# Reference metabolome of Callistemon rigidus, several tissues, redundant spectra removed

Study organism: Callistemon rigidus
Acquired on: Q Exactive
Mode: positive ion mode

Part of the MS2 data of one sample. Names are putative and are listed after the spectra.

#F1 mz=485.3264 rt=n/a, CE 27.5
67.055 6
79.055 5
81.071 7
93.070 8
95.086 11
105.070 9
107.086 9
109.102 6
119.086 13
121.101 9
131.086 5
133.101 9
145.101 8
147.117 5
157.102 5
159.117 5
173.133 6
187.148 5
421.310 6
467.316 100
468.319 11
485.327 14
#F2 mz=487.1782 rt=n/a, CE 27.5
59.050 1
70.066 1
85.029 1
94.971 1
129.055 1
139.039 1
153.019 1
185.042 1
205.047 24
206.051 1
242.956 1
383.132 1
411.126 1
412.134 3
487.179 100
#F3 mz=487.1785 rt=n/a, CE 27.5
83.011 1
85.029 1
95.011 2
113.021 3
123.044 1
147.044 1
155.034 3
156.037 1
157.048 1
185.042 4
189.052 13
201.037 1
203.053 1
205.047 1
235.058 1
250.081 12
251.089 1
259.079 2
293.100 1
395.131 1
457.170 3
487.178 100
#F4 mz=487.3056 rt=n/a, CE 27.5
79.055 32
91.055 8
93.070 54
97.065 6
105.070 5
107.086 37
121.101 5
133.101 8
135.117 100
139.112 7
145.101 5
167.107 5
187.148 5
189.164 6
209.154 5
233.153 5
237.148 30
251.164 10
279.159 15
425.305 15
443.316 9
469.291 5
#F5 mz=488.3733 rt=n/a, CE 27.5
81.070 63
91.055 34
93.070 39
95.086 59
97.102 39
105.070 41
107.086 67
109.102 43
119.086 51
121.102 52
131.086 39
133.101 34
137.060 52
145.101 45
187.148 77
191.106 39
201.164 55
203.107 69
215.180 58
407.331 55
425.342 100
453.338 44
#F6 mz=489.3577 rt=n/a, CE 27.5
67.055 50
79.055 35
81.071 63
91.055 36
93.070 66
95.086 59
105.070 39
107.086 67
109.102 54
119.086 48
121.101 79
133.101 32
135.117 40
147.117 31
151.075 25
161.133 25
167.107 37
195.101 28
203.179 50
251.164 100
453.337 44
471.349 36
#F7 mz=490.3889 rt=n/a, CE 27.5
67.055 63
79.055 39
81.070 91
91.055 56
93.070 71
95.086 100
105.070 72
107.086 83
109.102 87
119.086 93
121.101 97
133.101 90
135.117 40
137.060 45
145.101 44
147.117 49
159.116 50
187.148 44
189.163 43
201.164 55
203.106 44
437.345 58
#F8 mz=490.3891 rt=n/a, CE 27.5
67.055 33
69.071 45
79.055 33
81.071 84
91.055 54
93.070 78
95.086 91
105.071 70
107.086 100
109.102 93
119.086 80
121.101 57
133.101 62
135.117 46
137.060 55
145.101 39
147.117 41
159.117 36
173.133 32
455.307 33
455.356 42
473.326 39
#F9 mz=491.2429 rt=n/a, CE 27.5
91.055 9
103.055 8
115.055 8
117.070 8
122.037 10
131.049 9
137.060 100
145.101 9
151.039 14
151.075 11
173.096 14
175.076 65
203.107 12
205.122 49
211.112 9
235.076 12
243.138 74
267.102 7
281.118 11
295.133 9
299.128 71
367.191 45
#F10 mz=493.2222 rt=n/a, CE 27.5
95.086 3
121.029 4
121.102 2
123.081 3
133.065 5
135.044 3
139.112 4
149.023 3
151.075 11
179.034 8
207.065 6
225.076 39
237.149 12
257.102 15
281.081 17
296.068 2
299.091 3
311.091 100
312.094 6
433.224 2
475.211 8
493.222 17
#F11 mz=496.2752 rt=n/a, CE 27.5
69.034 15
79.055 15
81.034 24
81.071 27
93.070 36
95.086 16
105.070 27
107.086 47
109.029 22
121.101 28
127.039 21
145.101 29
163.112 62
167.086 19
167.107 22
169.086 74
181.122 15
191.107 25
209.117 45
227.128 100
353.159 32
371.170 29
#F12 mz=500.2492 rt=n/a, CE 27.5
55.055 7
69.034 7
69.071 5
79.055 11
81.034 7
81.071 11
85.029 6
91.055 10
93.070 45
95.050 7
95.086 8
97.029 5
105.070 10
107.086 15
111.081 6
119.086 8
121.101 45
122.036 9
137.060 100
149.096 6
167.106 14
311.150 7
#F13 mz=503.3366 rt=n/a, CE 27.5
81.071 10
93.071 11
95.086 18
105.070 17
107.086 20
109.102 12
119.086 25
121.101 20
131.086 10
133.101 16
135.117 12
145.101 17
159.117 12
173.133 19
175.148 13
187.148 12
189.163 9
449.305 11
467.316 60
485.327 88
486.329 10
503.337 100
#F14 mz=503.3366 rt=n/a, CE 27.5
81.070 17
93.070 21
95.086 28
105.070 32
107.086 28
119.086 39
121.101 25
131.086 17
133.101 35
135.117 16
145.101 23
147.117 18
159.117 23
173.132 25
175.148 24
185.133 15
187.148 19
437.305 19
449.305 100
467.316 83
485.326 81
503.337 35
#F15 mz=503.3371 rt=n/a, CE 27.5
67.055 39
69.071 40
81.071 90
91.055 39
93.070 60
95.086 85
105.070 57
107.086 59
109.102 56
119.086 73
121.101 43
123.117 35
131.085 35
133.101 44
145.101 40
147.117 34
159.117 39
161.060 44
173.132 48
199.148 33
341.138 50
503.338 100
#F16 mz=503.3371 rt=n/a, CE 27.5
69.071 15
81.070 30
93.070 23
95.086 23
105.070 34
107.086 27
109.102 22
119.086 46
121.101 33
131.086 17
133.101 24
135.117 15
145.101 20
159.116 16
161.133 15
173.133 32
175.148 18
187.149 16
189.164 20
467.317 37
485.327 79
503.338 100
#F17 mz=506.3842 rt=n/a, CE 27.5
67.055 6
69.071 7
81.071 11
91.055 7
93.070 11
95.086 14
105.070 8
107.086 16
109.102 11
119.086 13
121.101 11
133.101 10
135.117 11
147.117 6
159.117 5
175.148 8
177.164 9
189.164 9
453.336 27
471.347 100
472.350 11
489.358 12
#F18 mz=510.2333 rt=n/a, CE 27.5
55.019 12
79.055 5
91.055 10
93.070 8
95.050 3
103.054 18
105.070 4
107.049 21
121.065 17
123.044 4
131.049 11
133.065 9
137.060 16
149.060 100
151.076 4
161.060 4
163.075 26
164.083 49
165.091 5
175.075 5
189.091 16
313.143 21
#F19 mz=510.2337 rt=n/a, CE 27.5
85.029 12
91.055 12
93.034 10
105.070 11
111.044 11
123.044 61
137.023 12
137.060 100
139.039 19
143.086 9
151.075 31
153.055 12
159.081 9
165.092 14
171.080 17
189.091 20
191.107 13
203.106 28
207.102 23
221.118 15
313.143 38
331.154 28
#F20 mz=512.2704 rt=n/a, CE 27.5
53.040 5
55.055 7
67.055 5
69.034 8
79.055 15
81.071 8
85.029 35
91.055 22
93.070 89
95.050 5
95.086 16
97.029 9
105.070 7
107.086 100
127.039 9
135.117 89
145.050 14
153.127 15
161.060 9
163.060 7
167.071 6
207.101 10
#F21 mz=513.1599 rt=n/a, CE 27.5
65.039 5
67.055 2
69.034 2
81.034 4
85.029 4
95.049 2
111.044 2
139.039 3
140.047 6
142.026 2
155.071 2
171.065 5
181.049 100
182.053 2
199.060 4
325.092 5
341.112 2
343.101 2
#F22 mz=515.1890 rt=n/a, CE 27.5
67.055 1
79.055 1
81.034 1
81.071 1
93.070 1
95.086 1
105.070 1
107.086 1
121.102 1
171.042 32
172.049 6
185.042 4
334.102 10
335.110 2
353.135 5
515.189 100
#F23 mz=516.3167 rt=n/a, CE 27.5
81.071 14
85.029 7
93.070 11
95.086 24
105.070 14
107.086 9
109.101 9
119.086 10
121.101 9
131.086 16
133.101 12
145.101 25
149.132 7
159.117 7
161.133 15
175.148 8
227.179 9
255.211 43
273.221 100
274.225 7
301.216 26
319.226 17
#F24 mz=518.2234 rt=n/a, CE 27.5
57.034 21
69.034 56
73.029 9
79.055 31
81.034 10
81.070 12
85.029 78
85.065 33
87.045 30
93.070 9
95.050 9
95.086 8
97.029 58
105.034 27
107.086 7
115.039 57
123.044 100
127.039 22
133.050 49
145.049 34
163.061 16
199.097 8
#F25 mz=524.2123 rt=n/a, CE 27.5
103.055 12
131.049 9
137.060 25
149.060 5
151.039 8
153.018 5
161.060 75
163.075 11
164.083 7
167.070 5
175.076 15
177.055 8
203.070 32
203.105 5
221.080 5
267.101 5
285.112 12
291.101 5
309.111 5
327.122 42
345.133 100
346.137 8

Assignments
F1 (485.3264): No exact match. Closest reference: Asiatic Acid, CC1CCC2(C(=O)O)CCC3(C)C(=CCC4C5(C)CC(O)C(O)C(C)(CO)C5CCC43C)C2C1C ([M+H-H2O]+ 471.3469), shifted by +13.9793 (+O -H2). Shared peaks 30, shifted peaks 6. Ion formula C30H45O5+. The link is tentative.
Peak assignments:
67.055 C5H7+
79.055 C6H7+
81.071 C6H9+
93.070 C7H9+
95.086 C7H11+
105.070 C8H9+
107.086 C8H11+
109.102 C8H13+
119.086 C9H11+
121.101 C9H13+
131.086 C10H11+
133.101 C10H13+
145.101 C11H13+
147.117 C11H15+
157.102 C12H13+
159.117 C12H15+
173.133 C13H17+
187.148 C14H19+
421.310 C29H41O2+ loss of CH2O2 + H2O
467.316 C30H43O4+ loss of H2O
485.327 C30H45O5+ precursor
F2 (487.1782): Unknown.
F3 (487.1785): C20H32NaO12+; most likely C20H32O12 as [M+Na]+. No structure assigned.
Ranked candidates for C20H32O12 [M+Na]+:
15% COc1cc(CC(O)CO)cc(OC)c1OC(CO)COC1OC(CO)C(O)C(O)C1O (in silico)
85% other
Peak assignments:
83.011 C2H4NaO2+
85.029 C4H5O2+
95.011 C3H4NaO2+
113.021 C3H6NaO3+
123.044 C7H7O2+
147.044 C9H7O2+
155.034 C7H7O4+
157.048 C5H10NaO4+
185.042 C6H10NaO5+
189.052 C9H10NaO3+
201.037 C6H10NaO6+
203.053 C6H12NaO6+
205.047 C9H10NaO4+
235.058 C10H12NaO5+
250.081 C11H15NaO5+•
251.089 C11H16NaO5+
259.079 C9H16NaO7+
293.100 C13H18NaO6+
395.131 C17H24NaO9+ loss of C3H8O3
457.170 C19H30NaO11+ loss of CH2O
487.178 C20H32NaO12+ precursor
F4 (487.3056): Ion formula C29H43O6+; adduct and structure open.
Peak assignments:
79.055 C6H7+
91.055 C7H7+
93.070 C7H9+
97.065 C6H9O+
105.070 C8H9+
107.086 C8H11+
121.101 C9H13+
133.101 C10H13+
135.117 C10H15+
139.112 C9H15O+
145.101 C11H13+
167.107 C10H15O2+
187.148 C14H19+
189.164 C14H21+
209.154 C13H21O2+
233.153 C15H21O2+
237.148 C14H21O3+
251.164 C15H23O3+
279.159 C16H23O4+
425.305 C28H41O3+ loss of CH2O3
443.316 C28H43O4+ loss of CO2
F5 (488.3733): Ion formula C30H50NO4+; adduct and structure open. Likely class: Prenol lipids.
Peak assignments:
81.070 C6H9+
91.055 C7H7+
93.070 C7H9+
95.086 C7H11+
97.102 C7H13+
105.070 C8H9+
107.086 C8H11+
109.102 C8H13+
119.086 C9H11+
121.102 C9H13+
131.086 C10H11+
133.101 C10H13+
137.060 C8H9O2+
145.101 C11H13+
187.148 C14H19+
191.106 C12H15O2+
201.164 C15H21+
203.107 C13H15O2+
215.180 C16H23+
407.331 C29H43O+ loss of CH7NO3
425.342 C29H45O2+ loss of CH5NO2
453.338 C30H45O3+ loss of H2O + NH3
F6 (489.3577): Ion formula C30H49O5+; adduct and structure open.
Peak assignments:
67.055 C5H7+
79.055 C6H7+
81.071 C6H9+
91.055 C7H7+
93.070 C7H9+
95.086 C7H11+
105.070 C8H9+
107.086 C8H11+
109.102 C8H13+
119.086 C9H11+
121.101 C9H13+
133.101 C10H13+
135.117 C10H15+
147.117 C11H15+
151.075 C9H11O2+
161.133 C12H17+
167.107 C10H15O2+
195.101 C11H15O3+
203.179 C15H23+
251.164 C15H23O3+
453.337 C30H45O3+ loss of 2 H2O
471.349 C30H47O4+ loss of H2O
F7 (490.3889): C30H52NO4+; most likely C30H48O4 as [M+NH4]+. No structure assigned. Likely class: Prenol lipids.
Peak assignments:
67.055 C5H7+
79.055 C6H7+
81.070 C6H9+
91.055 C7H7+
93.070 C7H9+
95.086 C7H11+
105.070 C8H9+
107.086 C8H11+
109.102 C8H13+
119.086 C9H11+
121.101 C9H13+
133.101 C10H13+
135.117 C10H15+
137.060 C8H9O2+
145.101 C11H13+
147.117 C11H15+
159.116 C12H15+
187.148 C14H19+
189.163 C14H21+
201.164 C15H21+
203.106 C13H15O2+
F8 (490.3891): C30H52NO4+; most likely C30H48O4 as [M+NH4]+. No structure assigned. Likely class: Prenol lipids.
Peak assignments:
67.055 C5H7+
69.071 C5H9+
79.055 C6H7+
81.071 C6H9+
91.055 C7H7+
93.070 C7H9+
95.086 C7H11+
105.071 C8H9+
107.086 C8H11+
109.102 C8H13+
119.086 C9H11+
121.101 C9H13+
133.101 C10H13+
135.117 C10H15+
137.060 C8H9O2+
145.101 C11H13+
147.117 C11H15+
159.117 C12H15+
173.133 C13H17+
F9 (491.2429): C30H35O6+; most likely C30H34O6 as [M+H]+. No structure assigned.
Peak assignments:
91.055 C7H7+
103.055 C8H7+
115.055 C9H7+
117.070 C9H9+
122.037 C7H6O2+•
131.049 C9H7O+
137.060 C8H9O2+
145.101 C11H13+
151.039 C8H7O3+
151.075 C9H11O2+
173.096 C12H13O+
175.076 C11H11O2+
203.107 C13H15O2+
205.122 C13H17O2+
211.112 C15H15O+
235.076 C16H11O2+
243.138 C16H19O2+
267.102 C17H15O3+
281.118 C18H17O3+
295.133 C19H19O3+
299.128 C18H19O4+
367.191 C23H27O4+
F10 (493.2222): Tentative composition C29H33O7+.
Peak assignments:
121.029 C7H5O2+
133.065 C9H9O+
139.112 C9H15O+
151.075 C9H11O2+
179.034 C9H7O4+
207.065 C11H11O4+
225.076 C11H13O5+
237.149 C14H21O3+
257.102 C12H17O6+
281.081 C17H13O4+
311.091 C18H15O5+
475.211 C29H31O6+ loss of H2O
493.222 C29H33O7+ precursor
F11 (496.2752): C22H42NO11+; most likely C22H38O11 as [M+NH4]+. No structure assigned.
Peak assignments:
69.034 C4H5O+
79.055 C6H7+
81.034 C5H5O+
81.071 C6H9+
93.070 C7H9+
95.086 C7H11+
105.070 C8H9+
107.086 C8H11+
109.029 C6H5O2+
121.101 C9H13+
127.039 C6H7O3+
145.101 C11H13+
163.112 C11H15O+
167.086 C13H11+
167.107 C10H15O2+
169.086 C9H13O3+
181.122 C11H17O2+
191.107 C12H15O2+
209.117 C12H17O3+
227.128 C12H19O4+
F12 (500.2492): C24H38NO10+; most likely C24H34O10 as [M+NH4]+. No structure assigned.
Peak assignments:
55.055 C4H7+
69.034 C4H5O+
69.071 C5H9+
79.055 C6H7+
81.034 C5H5O+
81.071 C6H9+
85.029 C4H5O2+
91.055 C7H7+
93.070 C7H9+
95.050 C6H7O+
95.086 C7H11+
97.029 C5H5O2+
105.070 C8H9+
107.086 C8H11+
111.081 C7H11O+
119.086 C9H11+
121.101 C9H13+
137.060 C8H9O2+
149.096 C10H13O+
167.106 C10H15O2+
311.150 C16H23O6+
F13 (503.3366): C30H47O6+; most likely C30H46O6 as [M+H]+. No structure assigned.
Peak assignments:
81.071 C6H9+
93.071 C7H9+
95.086 C7H11+
105.070 C8H9+
107.086 C8H11+
109.102 C8H13+
119.086 C9H11+
121.101 C9H13+
131.086 C10H11+
133.101 C10H13+
135.117 C10H15+
145.101 C11H13+
159.117 C12H15+
173.133 C13H17+
175.148 C13H19+
187.148 C14H19+
189.163 C14H21+
449.305 C30H41O3+ loss of 3 H2O
467.316 C30H43O4+ loss of 2 H2O
485.327 C30H45O5+ loss of H2O
503.337 C30H47O6+ precursor
F14 (503.3366): C30H47O6+; most likely C30H46O6 as [M+H]+. No structure assigned.
Peak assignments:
81.070 C6H9+
93.070 C7H9+
95.086 C7H11+
105.070 C8H9+
107.086 C8H11+
119.086 C9H11+
121.101 C9H13+
131.086 C10H11+
133.101 C10H13+
135.117 C10H15+
145.101 C11H13+
147.117 C11H15+
159.117 C12H15+
173.132 C13H17+
175.148 C13H19+
185.133 C14H17+
187.148 C14H19+
437.305 C29H41O3+ loss of CH6O3
449.305 C30H41O3+ loss of 3 H2O
467.316 C30H43O4+ loss of 2 H2O
485.326 C30H45O5+ loss of H2O
503.337 C30H47O6+ precursor
F15 (503.3371): Ion formula C30H47O6+; adduct and structure open.
Peak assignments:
67.055 C5H7+
69.071 C5H9+
81.071 C6H9+
91.055 C7H7+
93.070 C7H9+
95.086 C7H11+
105.070 C8H9+
107.086 C8H11+
109.102 C8H13+
119.086 C9H11+
121.101 C9H13+
123.117 C9H15+
131.085 C10H11+
133.101 C10H13+
145.101 C11H13+
147.117 C11H15+
159.117 C12H15+
161.060 C10H9O2+
173.132 C13H17+
199.148 C15H19+
503.338 C30H47O6+ precursor
F16 (503.3371): C30H47O6+; most likely C30H46O6 as [M+H]+. No structure assigned.
Peak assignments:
69.071 C5H9+
81.070 C6H9+
93.070 C7H9+
95.086 C7H11+
105.070 C8H9+
107.086 C8H11+
109.102 C8H13+
119.086 C9H11+
121.101 C9H13+
131.086 C10H11+
133.101 C10H13+
135.117 C10H15+
145.101 C11H13+
159.116 C12H15+
161.133 C12H17+
173.133 C13H17+
175.148 C13H19+
187.149 C14H19+
189.164 C14H21+
467.317 C30H43O4+ loss of 2 H2O
485.327 C30H45O5+ loss of H2O
503.338 C30H47O6+ precursor
F17 (506.3842): Ion formula C30H52NO5+; adduct and structure open.
Peak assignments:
67.055 C5H7+
69.071 C5H9+
81.071 C6H9+
91.055 C7H7+
93.070 C7H9+
95.086 C7H11+
105.070 C8H9+
107.086 C8H11+
109.102 C8H13+
119.086 C9H11+
121.101 C9H13+
133.101 C10H13+
135.117 C10H15+
147.117 C11H15+
159.117 C12H15+
175.148 C13H19+
177.164 C13H21+
189.164 C14H21+
453.336 C30H45O3+ loss of 2 H2O + NH3
471.347 C30H47O4+ loss of H2O + NH3
489.358 C30H49O5+ loss of NH3
F18 (510.2333): C25H36NO10+; most likely C25H32O10 as [M+NH4]+. No structure assigned.
Peak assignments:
55.019 C3H3O+
79.055 C6H7+
91.055 C7H7+
93.070 C7H9+
103.054 C8H7+
105.070 C8H9+
107.049 C7H7O+
121.065 C8H9O+
131.049 C9H7O+
133.065 C9H9O+
137.060 C8H9O2+
149.060 C9H9O2+
151.076 C9H11O2+
163.075 C10H11O2+
164.083 C10H12O2+•
165.091 C10H13O2+
175.075 C11H11O2+
189.091 C12H13O2+
313.143 C19H21O4+
F19 (510.2337): C25H36NO10+; most likely C25H32O10 as [M+NH4]+. No structure assigned.
Ranked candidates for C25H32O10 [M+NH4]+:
7% COc1cc(C2OC(c3ccc(O)c(O)c3)C(C)C2C)ccc1OC1OC(CO)C(O)C(O)C1O (in silico)
4% COc1cc(C2OC(c3ccc(OC4OC(CO)C(O)C(O)C4O)c(O)c3)C(C)C2C)ccc1O (in silico)
89% other
Peak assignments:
85.029 C4H5O2+
91.055 C7H7+
93.034 C6H5O+
105.070 C8H9+
111.044 C6H7O2+
123.044 C7H7O2+
137.023 C7H5O3+
137.060 C8H9O2+
139.039 C7H7O3+
143.086 C11H11+
151.075 C9H11O2+
153.055 C8H9O3+
159.081 C11H11O+
165.092 C10H13O2+
171.080 C12H11O+
189.091 C12H13O2+
191.107 C12H15O2+
203.106 C13H15O2+
207.102 C12H15O3+
221.118 C13H17O3+
313.143 C19H21O4+
331.154 C19H23O5+
F20 (512.2704): C22H42NO12+; most likely C22H38O12 as [M+NH4]+. No structure assigned. Likely class: Prenol lipids.
Peak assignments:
53.040 C4H5+
55.055 C4H7+
67.055 C5H7+
69.034 C4H5O+
79.055 C6H7+
81.071 C6H9+
85.029 C4H5O2+
91.055 C7H7+
93.070 C7H9+
95.050 C6H7O+
95.086 C7H11+
97.029 C5H5O2+
105.070 C8H9+
107.086 C8H11+
127.039 C6H7O3+
135.117 C10H15+
145.050 C6H9O4+
153.127 C10H17O+
161.060 C10H9O2+
163.060 C6H11O5+
167.071 C9H11O3+
207.101 C12H15O3+
F21 (513.1599): Unassigned.
F22 (515.1890): C25H32NaO10+; most likely C25H32O10 as [M+Na]+. No structure assigned.
Peak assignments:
171.042 C9H8NaO2+
172.049 C9H9NaO2+•
185.042 C6H10NaO5+
334.102 C15H19NaO7+•
335.110 C15H20NaO7+
353.135 C19H22NaO5+
515.189 C25H32NaO10+ precursor
F23 (516.3167): C26H46NO9+; most likely C26H42O9 as [M+NH4]+. No structure assigned. Likely class: Prenol lipids.
Peak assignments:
81.071 C6H9+
85.029 C4H5O2+
93.070 C7H9+
95.086 C7H11+
105.070 C8H9+
107.086 C8H11+
109.101 C8H13+
119.086 C9H11+
121.101 C9H13+
131.086 C10H11+
133.101 C10H13+
145.101 C11H13+
149.132 C11H17+
159.117 C12H15+
161.133 C12H17+
175.148 C13H19+
227.179 C17H23+
255.211 C19H27+
273.221 C19H29O+
319.226 C20H31O3+
F24 (518.2234): C23H36NO12+; most likely C23H32O12 as [M+NH4]+. No structure assigned.
Peak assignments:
57.034 C3H5O+
69.034 C4H5O+
73.029 C3H5O2+
79.055 C6H7+
81.034 C5H5O+
81.070 C6H9+
85.029 C4H5O2+
85.065 C5H9O+
87.045 C4H7O2+
93.070 C7H9+
95.050 C6H7O+
95.086 C7H11+
97.029 C5H5O2+
105.034 C7H5O+
107.086 C8H11+
115.039 C5H7O3+
123.044 C7H7O2+
127.039 C6H7O3+
133.050 C5H9O4+
145.049 C6H9O4+
163.061 C6H11O5+
199.097 C10H15O4+
F25 (524.2123): C25H34NO11+; most likely C25H30O11 as [M+NH4]+. No structure assigned.
Peak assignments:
103.055 C8H7+
131.049 C9H7O+
137.060 C8H9O2+
149.060 C9H9O2+
151.039 C8H7O3+
153.018 C7H5O4+
161.060 C10H9O2+
163.075 C10H11O2+
167.070 C9H11O3+
175.076 C11H11O2+
177.055 C10H9O3+
203.070 C12H11O3+
267.101 C17H15O3+
285.112 C17H17O4+
327.122 C19H19O5+
345.133 C19H21O6+
